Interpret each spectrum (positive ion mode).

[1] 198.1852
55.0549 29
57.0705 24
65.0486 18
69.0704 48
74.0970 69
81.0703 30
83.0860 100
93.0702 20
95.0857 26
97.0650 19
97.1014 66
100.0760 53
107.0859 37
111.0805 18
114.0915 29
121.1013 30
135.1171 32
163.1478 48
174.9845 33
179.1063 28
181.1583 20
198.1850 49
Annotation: Tentative: N-Octyl-2-pyrrolidone (C12H23NO, [M+H]+), CCCCCCCCN1CCCC1=O, or a close isomer. Ambiguous: Azacyclotridecan-2-one (O=C1CCCCCCCCCCCN1) fits too. RT = 3.4 min.
Peak assignments: 55.0549 C4H7+; 57.0705 C4H9+; 69.0704 C5H9+; 81.0703 C6H9+; 83.0860 C6H11+; 93.0702 C7H9+; 95.0857 C7H11+; 97.0650 C6H9O+; 97.1014 C7H13+; 100.0760 C5H10NO+ loss of C7H14; 107.0859 C8H11+ loss of C4H13NO; 111.0805 C7H11O+ loss of C5H13N; 114.0915 C6H12NO+ loss of C6H12; 198.1850 C12H24NO+ (precursor)

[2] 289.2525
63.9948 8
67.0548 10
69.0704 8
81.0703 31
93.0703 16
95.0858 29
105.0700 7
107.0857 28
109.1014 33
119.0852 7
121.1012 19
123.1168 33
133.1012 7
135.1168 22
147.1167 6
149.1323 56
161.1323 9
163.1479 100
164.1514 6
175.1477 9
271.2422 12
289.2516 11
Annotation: C20H34O2, [M+H-H2O]+, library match (level 2). SMILES C1(C)=CCC2(CC1O)C(C)CCC2C(C)CCC=C(C)CO. RT = 6.4 min.
Peak assignments: 67.0548 C5H7+; 69.0704 C5H9+; 81.0703 C6H9+; 93.0703 C7H9+; 95.0858 C7H11+; 105.0700 C8H9+; 107.0857 C8H11+; 109.1014 C8H13+; 119.0852 C9H11+; 123.1168 C9H15+; 147.1167 C11H15+; 149.1323 C11H17+; 161.1323 C12H17+; 163.1479 C12H19+; 175.1477 C13H19+; 271.2422 C20H31+ loss of H2O; 289.2516 C20H33O+ (precursor)

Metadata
Organism: Euphorbiaceae
Acquired on: Q-Exactive Plus
Preparation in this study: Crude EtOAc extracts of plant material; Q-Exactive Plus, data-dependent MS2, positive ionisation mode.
Extract: ethyl acetate
Material: plant crude extract
Method: Q-Exactive Plus, ddMS2, positive mode
Setting: New Caledonia
Title: New Caledonian Euphorbiaceae part1
Accession: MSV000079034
